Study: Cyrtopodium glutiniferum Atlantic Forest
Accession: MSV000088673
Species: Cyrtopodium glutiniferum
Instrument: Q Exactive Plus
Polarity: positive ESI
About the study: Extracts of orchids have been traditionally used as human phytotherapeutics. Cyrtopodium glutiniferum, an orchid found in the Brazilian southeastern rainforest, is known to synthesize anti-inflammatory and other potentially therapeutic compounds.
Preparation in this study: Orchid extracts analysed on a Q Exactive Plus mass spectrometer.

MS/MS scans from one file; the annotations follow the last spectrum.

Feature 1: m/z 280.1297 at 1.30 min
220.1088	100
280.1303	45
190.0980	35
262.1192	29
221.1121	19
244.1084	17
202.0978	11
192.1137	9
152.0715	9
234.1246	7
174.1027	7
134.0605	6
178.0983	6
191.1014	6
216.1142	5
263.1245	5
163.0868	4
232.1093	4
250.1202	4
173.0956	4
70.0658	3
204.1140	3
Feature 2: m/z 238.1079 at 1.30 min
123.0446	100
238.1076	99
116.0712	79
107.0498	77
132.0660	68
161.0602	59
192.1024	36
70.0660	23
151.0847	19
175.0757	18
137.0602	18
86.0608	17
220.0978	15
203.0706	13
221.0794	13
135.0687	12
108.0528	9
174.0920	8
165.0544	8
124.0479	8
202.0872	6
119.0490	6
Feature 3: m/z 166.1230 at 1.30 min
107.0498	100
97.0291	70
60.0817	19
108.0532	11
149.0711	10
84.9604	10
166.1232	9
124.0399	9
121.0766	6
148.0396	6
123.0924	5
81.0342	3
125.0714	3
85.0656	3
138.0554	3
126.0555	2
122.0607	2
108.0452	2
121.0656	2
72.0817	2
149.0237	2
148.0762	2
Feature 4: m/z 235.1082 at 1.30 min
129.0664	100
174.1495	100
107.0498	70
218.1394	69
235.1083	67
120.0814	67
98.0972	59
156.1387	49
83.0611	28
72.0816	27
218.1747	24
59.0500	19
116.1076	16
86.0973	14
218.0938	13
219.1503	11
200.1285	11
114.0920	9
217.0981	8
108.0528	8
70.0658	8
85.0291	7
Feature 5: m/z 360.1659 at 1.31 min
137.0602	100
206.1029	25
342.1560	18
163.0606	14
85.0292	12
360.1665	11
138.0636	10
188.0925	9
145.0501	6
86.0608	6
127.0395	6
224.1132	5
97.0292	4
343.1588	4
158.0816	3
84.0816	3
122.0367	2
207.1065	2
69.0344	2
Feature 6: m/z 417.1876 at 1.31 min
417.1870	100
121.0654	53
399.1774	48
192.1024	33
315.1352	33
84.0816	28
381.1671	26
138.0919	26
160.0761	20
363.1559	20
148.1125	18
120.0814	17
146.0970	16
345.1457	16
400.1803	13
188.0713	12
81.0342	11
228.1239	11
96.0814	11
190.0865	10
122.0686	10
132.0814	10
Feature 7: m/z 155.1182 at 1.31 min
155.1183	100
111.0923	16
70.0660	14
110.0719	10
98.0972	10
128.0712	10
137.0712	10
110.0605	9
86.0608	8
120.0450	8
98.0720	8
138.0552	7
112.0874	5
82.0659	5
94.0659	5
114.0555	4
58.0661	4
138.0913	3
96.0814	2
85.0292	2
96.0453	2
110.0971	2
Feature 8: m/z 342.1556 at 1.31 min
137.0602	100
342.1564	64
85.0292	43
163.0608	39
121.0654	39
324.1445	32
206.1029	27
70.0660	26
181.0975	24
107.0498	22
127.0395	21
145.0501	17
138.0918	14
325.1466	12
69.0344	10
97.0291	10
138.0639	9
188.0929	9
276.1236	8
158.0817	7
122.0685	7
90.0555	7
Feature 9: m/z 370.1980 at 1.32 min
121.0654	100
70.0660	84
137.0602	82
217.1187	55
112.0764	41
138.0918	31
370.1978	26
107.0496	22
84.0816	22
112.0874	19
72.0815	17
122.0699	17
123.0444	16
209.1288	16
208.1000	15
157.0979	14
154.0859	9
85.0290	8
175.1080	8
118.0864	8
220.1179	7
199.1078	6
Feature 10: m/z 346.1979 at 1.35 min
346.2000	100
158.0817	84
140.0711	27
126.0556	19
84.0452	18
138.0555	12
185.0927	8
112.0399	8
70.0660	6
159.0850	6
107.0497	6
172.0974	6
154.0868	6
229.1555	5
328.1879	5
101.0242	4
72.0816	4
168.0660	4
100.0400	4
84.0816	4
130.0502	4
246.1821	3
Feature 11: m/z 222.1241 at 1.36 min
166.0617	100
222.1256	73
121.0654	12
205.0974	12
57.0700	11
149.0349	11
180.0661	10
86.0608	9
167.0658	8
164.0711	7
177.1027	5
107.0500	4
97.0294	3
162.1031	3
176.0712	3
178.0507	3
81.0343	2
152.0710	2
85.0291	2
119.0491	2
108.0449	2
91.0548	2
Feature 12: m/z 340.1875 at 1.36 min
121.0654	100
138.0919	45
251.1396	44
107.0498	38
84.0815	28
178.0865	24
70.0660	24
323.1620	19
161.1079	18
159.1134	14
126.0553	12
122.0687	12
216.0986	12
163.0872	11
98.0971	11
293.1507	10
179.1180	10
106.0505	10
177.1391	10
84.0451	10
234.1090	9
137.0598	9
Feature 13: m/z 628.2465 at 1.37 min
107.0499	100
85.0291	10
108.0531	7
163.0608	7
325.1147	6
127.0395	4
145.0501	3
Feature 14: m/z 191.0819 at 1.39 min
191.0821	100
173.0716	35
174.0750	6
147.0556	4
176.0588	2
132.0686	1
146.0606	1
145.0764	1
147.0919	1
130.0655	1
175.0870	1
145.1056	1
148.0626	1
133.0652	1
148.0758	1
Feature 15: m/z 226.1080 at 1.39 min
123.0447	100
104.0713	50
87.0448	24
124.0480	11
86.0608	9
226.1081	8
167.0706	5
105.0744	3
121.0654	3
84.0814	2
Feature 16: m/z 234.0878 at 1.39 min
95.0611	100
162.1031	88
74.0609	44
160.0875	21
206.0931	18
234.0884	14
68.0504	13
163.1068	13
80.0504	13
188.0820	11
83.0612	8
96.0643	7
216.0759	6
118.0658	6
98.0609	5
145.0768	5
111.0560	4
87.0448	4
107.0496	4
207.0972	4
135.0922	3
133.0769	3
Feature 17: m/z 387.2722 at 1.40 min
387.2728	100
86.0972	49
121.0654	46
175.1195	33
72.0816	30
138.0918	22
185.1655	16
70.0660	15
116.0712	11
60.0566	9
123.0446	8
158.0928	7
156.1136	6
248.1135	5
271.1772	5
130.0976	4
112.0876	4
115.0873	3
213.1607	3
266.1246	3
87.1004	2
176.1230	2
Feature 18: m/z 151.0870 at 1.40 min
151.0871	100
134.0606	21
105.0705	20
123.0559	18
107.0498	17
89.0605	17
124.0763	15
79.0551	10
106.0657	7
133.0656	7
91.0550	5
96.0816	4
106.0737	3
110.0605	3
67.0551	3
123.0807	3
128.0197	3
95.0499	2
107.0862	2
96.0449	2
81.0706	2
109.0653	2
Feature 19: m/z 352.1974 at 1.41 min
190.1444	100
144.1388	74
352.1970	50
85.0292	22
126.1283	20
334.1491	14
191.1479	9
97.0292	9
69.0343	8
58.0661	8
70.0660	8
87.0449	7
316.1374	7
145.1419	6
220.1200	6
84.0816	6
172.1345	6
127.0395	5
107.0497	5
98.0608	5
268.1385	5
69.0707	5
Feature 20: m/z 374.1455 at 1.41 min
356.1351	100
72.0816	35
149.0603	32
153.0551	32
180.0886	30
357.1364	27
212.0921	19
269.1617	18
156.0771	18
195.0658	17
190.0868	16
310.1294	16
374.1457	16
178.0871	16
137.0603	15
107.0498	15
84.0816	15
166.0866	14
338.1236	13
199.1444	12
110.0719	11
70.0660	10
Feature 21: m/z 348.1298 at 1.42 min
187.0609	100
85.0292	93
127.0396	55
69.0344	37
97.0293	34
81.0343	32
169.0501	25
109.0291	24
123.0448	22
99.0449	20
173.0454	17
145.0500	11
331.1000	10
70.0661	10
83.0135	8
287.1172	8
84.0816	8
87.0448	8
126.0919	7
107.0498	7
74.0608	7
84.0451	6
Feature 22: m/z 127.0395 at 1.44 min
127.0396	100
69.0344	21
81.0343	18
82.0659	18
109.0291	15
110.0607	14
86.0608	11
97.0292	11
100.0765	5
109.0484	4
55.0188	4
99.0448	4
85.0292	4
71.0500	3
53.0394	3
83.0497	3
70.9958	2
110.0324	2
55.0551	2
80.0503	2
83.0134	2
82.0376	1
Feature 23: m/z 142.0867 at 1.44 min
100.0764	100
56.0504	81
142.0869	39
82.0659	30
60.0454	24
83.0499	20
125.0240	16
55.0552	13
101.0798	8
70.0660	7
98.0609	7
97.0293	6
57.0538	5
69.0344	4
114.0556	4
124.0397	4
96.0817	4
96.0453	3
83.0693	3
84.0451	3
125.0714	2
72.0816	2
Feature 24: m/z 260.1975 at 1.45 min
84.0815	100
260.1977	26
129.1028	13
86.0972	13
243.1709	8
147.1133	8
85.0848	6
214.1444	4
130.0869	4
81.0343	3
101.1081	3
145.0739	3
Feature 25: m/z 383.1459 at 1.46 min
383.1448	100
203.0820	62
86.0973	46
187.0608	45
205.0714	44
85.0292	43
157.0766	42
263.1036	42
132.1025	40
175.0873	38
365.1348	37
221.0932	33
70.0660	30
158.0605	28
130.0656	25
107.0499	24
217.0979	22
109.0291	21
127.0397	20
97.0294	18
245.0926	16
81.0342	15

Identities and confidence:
1 (280.1297): Ion C13H18N3O4+, likely [M+H]+ of C13H17N3O4; structure open.
Peaks:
m/z 280.1303 C13H18N3O4+ (precursor)
m/z 262.1192 C13H16N3O3+ (loss of H2O)
m/z 244.1084 C13H14N3O2+ (loss of 2 H2O)
m/z 234.1246 C12H16N3O2+ (loss of CH2O2)
m/z 220.1088 C11H14N3O2+ (loss of C2H4O2)
m/z 216.1142 C12H14N3O+ (loss of CH2O2 + H2O)
m/z 202.0978 C11H12N3O+ (loss of C2H6O3)
m/z 192.1137 C10H14N3O+ (loss of C3H4O3)
m/z 190.0980 C10H12N3O+ (loss of C3H6O3)
m/z 178.0983 C9H12N3O+
m/z 174.1027 C10H12N3+
m/z 163.0868 C9H11N2O+
m/z 152.0715 C8H10NO2+
m/z 134.0605 C8H8NO+
2 (238.1079): Composition C12H16NO4+; not identified further.
Peaks:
m/z 238.1076 C12H16NO4+ (precursor)
m/z 220.0978 C12H14NO3+ (loss of H2O)
m/z 203.0706 C12H11O3+ (loss of H2O + NH3)
m/z 202.0872 C12H12NO2+ (loss of 2 H2O)
m/z 192.1024 C11H14NO2+ (loss of CH2O2)
m/z 175.0757 C11H11O2+ (loss of CH5NO2)
m/z 174.0920 C11H12NO+ (loss of CH2O2 + H2O)
m/z 161.0602 C10H9O2+ (loss of C2H7NO2)
m/z 137.0602 C8H9O2+
m/z 135.0687 C8H9NO+•
m/z 132.0660 C5H10NO3+
m/z 123.0446 C7H7O2+
m/z 119.0490 C8H7O+
m/z 116.0712 C5H10NO2+
m/z 107.0498 C7H7O+
m/z 86.0608 C4H8NO+
m/z 70.0660 C4H8N+
3 (166.1230): Composition C10H16NO+; not identified further. Estimated probability 1.00.
Peaks:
m/z 166.1232 C10H16NO+ (precursor)
m/z 107.0498 C7H7O+ (loss of C3H9N)
m/z 60.0817 C3H10N+
4 (235.1082): Composition C12H15N2O3+; not identified further. Estimated probability 0.99.
Peaks:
m/z 235.1083 C12H15N2O3+ (precursor)
m/z 217.0981 C12H13N2O2+ (loss of H2O)
m/z 129.0664 C5H9N2O2+
m/z 120.0814 C8H10N+
m/z 114.0920 C6H12NO+
m/z 107.0498 C7H7O+
m/z 98.0972 C6H12N+
m/z 85.0291 C4H5O2+
m/z 83.0611 C4H7N2+
m/z 72.0816 C4H10N+
m/z 70.0658 C4H8N+
m/z 59.0500 C3H7O+
5 (360.1659): Composition C16H26NO8+; not identified further.
Peaks:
m/z 360.1665 C16H26NO8+ (precursor)
m/z 342.1560 C16H24NO7+ (loss of H2O)
m/z 224.1132 C8H18NO6+
m/z 206.1029 C8H16NO5+
m/z 188.0925 C8H14NO4+
m/z 163.0606 C6H11O5+
m/z 145.0501 C6H9O4+
m/z 137.0602 C8H9O2+
m/z 127.0395 C6H7O3+
m/z 97.0292 C5H5O2+
m/z 86.0608 C4H8NO+
m/z 85.0292 C4H5O2+
6 (417.1876): Ion C18H29N2O9+; neutral C18H28N2O9, RDBE 6; structure open.
Peaks:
m/z 417.1870 C18H29N2O9+ (precursor)
m/z 399.1774 C18H27N2O8+ (loss of H2O)
m/z 381.1671 C18H25N2O7+ (loss of 2 H2O)
m/z 363.1559 C18H23N2O6+ (loss of 3 H2O)
m/z 345.1457 C18H21N2O5+ (loss of H8O4)
m/z 315.1352 C17H19N2O4+
m/z 228.1239 C11H18NO4+
m/z 192.1024 C11H14NO2+
m/z 190.0865 C11H12NO2+
m/z 188.0713 C11H10NO2+
m/z 160.0761 C10H10NO+
m/z 148.1125 C10H14N+
m/z 146.0970 C10H12N+
m/z 138.0919 C8H12NO+
m/z 132.0814 C9H10N+
m/z 121.0654 C8H9O+
m/z 120.0814 C8H10N+
m/z 96.0814 C6H10N+
m/z 84.0816 C5H10N+
m/z 81.0342 C5H5O+
7 (155.1182): Composition C8H15N2O+; not identified further. Estimated probability 0.99.
Peaks:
m/z 155.1183 C8H15N2O+ (precursor)
m/z 138.0913 C8H12NO+ (loss of NH3)
m/z 111.0923 C6H11N2+ (loss of C2H4O)
m/z 110.0971 C7H12N+ (loss of CH3NO)
m/z 110.0605 C6H8NO+ (loss of C2H7N)
m/z 98.0972 C6H12N+ (loss of C2H3NO)
m/z 96.0814 C6H10N+ (loss of C2H5NO)
m/z 96.0453 C5H6NO+ (loss of C3H9N)
m/z 94.0659 C6H8N+ (loss of C2H7NO)
m/z 86.0608 C4H8NO+ (loss of C4H7N)
m/z 82.0659 C5H8N+ (loss of C3H7NO)
m/z 70.0660 C4H8N+ (loss of C4H7NO)
m/z 58.0661 C3H8N+ (loss of C5H7NO)
8 (342.1556): Composition C16H24NO7+; not identified further. May be an in-source fragment of 5.
Peaks:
m/z 342.1564 C16H24NO7+ (precursor)
m/z 276.1236 C15H18NO4+ (loss of CH6O3)
m/z 206.1029 C8H16NO5+
m/z 188.0929 C8H14NO4+
m/z 163.0608 C6H11O5+
m/z 158.0817 C7H12NO3+
m/z 145.0501 C6H9O4+
m/z 138.0918 C8H12NO+
m/z 137.0602 C8H9O2+
m/z 127.0395 C6H7O3+
m/z 121.0654 C8H9O+
m/z 107.0498 C7H7O+
m/z 97.0291 C5H5O2+
m/z 90.0555 C3H8NO2+
m/z 85.0292 C4H5O2+
m/z 70.0660 C4H8N+
m/z 69.0344 C4H5O+
9 (370.1980): Formula only (level 4): C17H27N3O6, [M+H]+.
Peaks:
m/z 370.1978 C17H28N3O6+ (precursor)
m/z 217.1187 C9H17N2O4+
m/z 209.1288 C11H17N2O2+
m/z 208.1000 C14H12N2+•
m/z 199.1078 C9H15N2O3+
m/z 175.1080 C7H15N2O3+
m/z 157.0979 C7H13N2O2+
m/z 138.0918 C8H12NO+
m/z 137.0602 C8H9O2+
m/z 123.0444 C7H7O2+
m/z 121.0654 C8H9O+
m/z 118.0864 C5H12NO2+
m/z 112.0874 C5H10N3+
m/z 112.0764 C6H10NO+
m/z 107.0496 C7H7O+
m/z 85.0290 C4H5O2+
m/z 84.0816 C5H10N+
m/z 72.0815 C4H10N+
m/z 70.0660 C4H8N+
10 (346.1979): Ion C15H28N3O6+, likely [M+H]+ of C15H27N3O6; structure open. Class: Carboxylic acids and derivatives.
Peaks:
m/z 346.2000 C15H28N3O6+ (precursor)
m/z 328.1879 C15H26N3O5+ (loss of H2O)
m/z 246.1821 C11H24N3O3+
m/z 229.1555 C11H21N2O3+
m/z 185.0927 C8H13N2O3+
m/z 172.0974 C8H14NO3+
m/z 168.0660 C8H10NO3+
m/z 158.0817 C7H12NO3+
m/z 154.0868 C8H12NO2+
m/z 140.0711 C7H10NO2+
m/z 138.0555 C7H8NO2+
m/z 130.0502 C5H8NO3+
m/z 126.0556 C6H8NO2+
m/z 112.0399 C5H6NO2+
m/z 107.0497 C7H7O+
m/z 101.0242 C4H5O3+
m/z 100.0400 C4H6NO2+
m/z 84.0816 C5H10N+
m/z 84.0452 C4H6NO+
m/z 72.0816 C4H10N+
m/z 70.0660 C4H8N+
11 (222.1241): Tentative composition C11H16N3O2+. Estimated probability 0.87.
Peaks:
m/z 222.1256 C11H16N3O2+ (precursor)
m/z 205.0974 C11H13N2O2+ (loss of NH3)
m/z 177.1027 C10H13N2O+ (loss of CH3NO)
m/z 166.0617 C7H8N3O2+ (loss of C4H8)
m/z 164.0711 C9H10NO2+ (loss of C2H6N2)
m/z 149.0349 C7H5N2O2+ (loss of C4H11N)
m/z 121.0654 C8H9O+
m/z 86.0608 C4H8NO+
m/z 57.0700 C4H9+
12 (340.1875): Composition C16H26N3O5+; not identified further. Estimated probability 0.99.
Peaks:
m/z 323.1620 C16H23N2O5+ (loss of NH3)
m/z 293.1507 C15H21N2O4+ (loss of CH5NO)
m/z 251.1396 C13H19N2O3+ (loss of C3H7NO2)
m/z 234.1090 C8H16N3O5+
m/z 216.0986 C8H14N3O4+
m/z 179.1180 C10H15N2O+
m/z 178.0865 C10H12NO2+
m/z 177.1391 C11H17N2+
m/z 163.0872 C9H11N2O+
m/z 161.1079 C10H13N2+
m/z 159.1134 C7H15N2O2+
m/z 138.0919 C8H12NO+
m/z 137.0598 C8H9O2+
m/z 126.0553 C6H8NO2+
m/z 121.0654 C8H9O+
m/z 107.0498 C7H7O+
m/z 106.0505 C3H8NO3+
m/z 98.0971 C6H12N+
m/z 84.0815 C5H10N+
m/z 84.0451 C4H6NO+
m/z 70.0660 C4H8N+
13 (628.2465): Ion C25H42NO17+, likely [M+NH4]+ of C25H38O17; structure open. Class: Organooxygen compounds.
Peaks:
m/z 325.1147 C12H21O10+
m/z 163.0608 C6H11O5+
m/z 107.0499 C7H7O+
m/z 85.0291 C4H5O2+
14 (191.0819): Composition C10H11N2O2+; not identified further.
Peaks:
m/z 191.0821 C10H11N2O2+ (precursor)
m/z 173.0716 C10H9N2O+ (loss of H2O)
m/z 147.0556 C8H7N2O+ (loss of C2H4O)
15 (226.1080): Composition C11H16NO4+; not identified further.
Peaks:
m/z 226.1081 C11H16NO4+ (precursor)
m/z 167.0706 C9H11O3+ (loss of C2H5NO)
m/z 123.0447 C7H7O2+
m/z 104.0713 C4H10NO2+
m/z 87.0448 C4H7O2+
m/z 86.0608 C4H8NO+
16 (234.0878): Ion C11H12N3O3+, likely [M+H]+ of C11H11N3O3; structure open.
Peaks:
m/z 234.0884 C11H12N3O3+ (precursor)
m/z 206.0931 C10H12N3O2+ (loss of CO)
m/z 188.0820 C10H10N3O+ (loss of CH2O2)
m/z 162.1031 C9H12N3+ (loss of C2O3)
m/z 160.0875 C9H10N3+ (loss of C2H2O3)
m/z 145.0768 C9H9N2+ (loss of C2H3NO3)
m/z 118.0658 C8H8N+
m/z 111.0560 C5H7N2O+
m/z 98.0609 C5H8NO+
m/z 95.0611 C5H7N2+
m/z 83.0612 C4H7N2+
m/z 80.0504 C5H6N+
m/z 74.0609 C3H8NO+
m/z 68.0504 C4H6N+
Chance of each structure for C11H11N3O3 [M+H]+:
13% O=Cc1cccn1C(Cc1cnc[nH]1)C(=O)O (in silico)
87% other
17 (387.2722): Ion C17H35N6O4+, likely [M+H]+ of C17H34N6O4; structure open. Class: Polypeptides. Estimated probability 0.99.
Peaks:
m/z 387.2728 C17H35N6O4+ (precursor)
m/z 271.1772 C12H23N4O3+
m/z 213.1607 C11H21N2O2+
m/z 185.1655 C10H21N2O+
m/z 175.1195 C6H15N4O2+
m/z 158.0928 C6H12N3O2+
m/z 156.1136 C7H14N3O+
m/z 138.0918 C8H12NO+
m/z 130.0976 C5H12N3O+
m/z 123.0446 C7H7O2+
m/z 121.0654 C8H9O+
m/z 116.0712 C5H10NO2+
m/z 115.0873 C5H11N2O+
m/z 112.0876 C5H10N3+
m/z 86.0972 C5H12N+
m/z 72.0816 C4H10N+
m/z 70.0660 C4H8N+
18 (151.0870): Composition C8H11N2O+; not identified further. Estimated probability 0.98.
Peaks:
m/z 151.0871 C8H11N2O+ (precursor)
m/z 134.0606 C8H8NO+ (loss of NH3)
m/z 124.0763 C7H10NO+ (loss of HCN)
m/z 123.0559 C6H7N2O+ (loss of C2H4)
m/z 110.0605 C6H8NO+ (loss of C2H3N)
m/z 109.0653 C7H9O+ (loss of CH2N2)
m/z 107.0498 C7H7O+ (loss of CH4N2)
m/z 106.0657 C7H8N+ (loss of CH3NO)
m/z 96.0816 C6H10N+ (loss of C2HNO)
m/z 96.0449 C5H6NO+ (loss of C3H5N)
m/z 95.0499 C6H7O+ (loss of C2H4N2)
m/z 91.0550 C7H7+ (loss of CH4N2O)
m/z 81.0706 C6H9+ (loss of C2H2N2O)
m/z 79.0551 C6H7+ (loss of C2H4N2O)
m/z 67.0551 C5H7+ (loss of C3H4N2O)
19 (352.1974): Ion C15H30NO8+, likely [M+H]+ of C15H29NO8; structure open.
Peaks:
m/z 352.1970 C15H30NO8+ (precursor)
m/z 220.1200 C9H18NO5+
m/z 190.1444 C9H20NO3+
m/z 172.1345 C9H18NO2+
m/z 144.1388 C8H18NO+
m/z 127.0395 C6H7O3+
m/z 126.1283 C8H16N+
m/z 107.0497 C7H7O+
m/z 98.0608 C5H8NO+
m/z 97.0292 C5H5O2+
m/z 87.0449 C4H7O2+
m/z 85.0292 C4H5O2+
m/z 84.0816 C5H10N+
m/z 70.0660 C4H8N+
m/z 69.0707 C5H9+
m/z 69.0343 C4H5O+
m/z 58.0661 C3H8N+
20 (374.1455): Ion C16H24NO9+, likely [M+H]+ of C16H23NO9; structure open.
Peaks:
m/z 374.1457 C16H24NO9+ (precursor)
m/z 356.1351 C16H22NO8+ (loss of H2O)
m/z 310.1294 C15H20NO6+ (loss of CH2O2 + H2O)
m/z 212.0921 C10H14NO4+
m/z 195.0658 C10H11O4+
m/z 190.0868 C11H12NO2+
m/z 180.0886 C6H14NO5+
m/z 178.0871 C10H12NO2+
m/z 166.0866 C9H12NO2+
m/z 153.0551 C8H9O3+
m/z 149.0603 C9H9O2+
m/z 137.0603 C8H9O2+
m/z 107.0498 C7H7O+
m/z 84.0816 C5H10N+
m/z 72.0816 C4H10N+
m/z 70.0660 C4H8N+
21 (348.1298): Composition C14H22NO9+; not identified further.
Peaks:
m/z 187.0609 C8H11O5+
m/z 173.0454 C7H9O5+
m/z 169.0501 C8H9O4+
m/z 145.0500 C6H9O4+
m/z 127.0396 C6H7O3+
m/z 123.0448 C7H7O2+
m/z 109.0291 C6H5O2+
m/z 107.0498 C7H7O+
m/z 99.0449 C5H7O2+
m/z 97.0293 C5H5O2+
m/z 87.0448 C4H7O2+
m/z 85.0292 C4H5O2+
m/z 83.0135 C4H3O2+
m/z 81.0343 C5H5O+
m/z 69.0344 C4H5O+
22 (127.0395): Composition C6H7O3+; not identified further. May be an in-source fragment. Estimated probability 0.98.
Peaks:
m/z 127.0396 C6H7O3+ (precursor)
m/z 109.0291 C6H5O2+ (loss of H2O)
m/z 99.0448 C5H7O2+ (loss of CO)
m/z 97.0292 C5H5O2+ (loss of CH2O)
m/z 85.0292 C4H5O2+ (loss of C2H2O)
m/z 83.0497 C5H7O+ (loss of CO2)
m/z 83.0134 C4H3O2+ (loss of C2H4O)
m/z 81.0343 C5H5O+ (loss of CH2O2)
m/z 71.0500 C4H7O+ (loss of C2O2)
m/z 69.0344 C4H5O+ (loss of C2H2O2)
m/z 55.0551 C4H7+ (loss of C2O3)
m/z 55.0188 C3H3O+ (loss of C3H4O2)
m/z 53.0394 C4H5+ (loss of C2H2O3)
23 (142.0867): Composition C7H12NO2+; not identified further.
Peaks:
m/z 142.0869 C7H12NO2+ (precursor)
m/z 100.0764 C5H10NO+ (loss of C2H2O)
m/z 98.0609 C5H8NO+ (loss of C2H4O)
m/z 97.0293 C5H5O2+ (loss of C2H7N)
m/z 83.0499 C5H7O+ (loss of C2H5NO)
m/z 82.0659 C5H8N+ (loss of C2H4O2)
m/z 70.0660 C4H8N+ (loss of C3H4O2)
m/z 69.0344 C4H5O+ (loss of C3H7NO)
m/z 60.0454 C2H6NO+ (loss of C5H6O)
m/z 56.0504 C3H6N+ (loss of C4H6O2)
m/z 55.0552 C4H7+ (loss of C3H5NO2)
24 (260.1975): Putatively H-Lys-Leu-OH (C12H25N3O3, [M+H]+): CC(C)CC(NC(=O)C(N)CCCCN)C(=O)O Ambiguous: Lysyl-Isoleucine (CCC(C)C(NC(=O)C(N)CCCCN)C(=O)O) fits too. Belongs to Organic acids and derivatives > Carboxylic acids and derivatives.
Peaks:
m/z 260.1977 C12H26N3O3+ (precursor)
m/z 243.1709 C12H23N2O3+ (loss of NH3)
m/z 147.1133 C6H15N2O2+
m/z 130.0869 C6H12NO2+
m/z 129.1028 C6H13N2O+
m/z 101.1081 C5H13N2+
m/z 86.0972 C5H12N+
m/z 84.0815 C5H10N+
25 (383.1459): Tentative composition C17H23N2O8+.
Peaks:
m/z 383.1448 C17H23N2O8+ (precursor)
m/z 263.1036 C13H15N2O4+
m/z 245.0926 C13H13N2O3+
m/z 221.0932 C11H13N2O3+
m/z 217.0979 C12H13N2O2+
m/z 205.0714 C8H13O6+
m/z 203.0820 C11H11N2O2+
m/z 187.0608 C8H11O5+
m/z 175.0873 C10H11N2O+
m/z 158.0605 C10H8NO+
m/z 157.0766 C10H9N2+
m/z 132.1025 C6H14NO2+
m/z 130.0656 C9H8N+
m/z 127.0397 C6H7O3+
m/z 109.0291 C6H5O2+
m/z 107.0499 C7H7O+
m/z 97.0294 C5H5O2+
m/z 86.0973 C5H12N+
m/z 85.0292 C4H5O2+
m/z 81.0342 C5H5O+
m/z 70.0660 C4H8N+
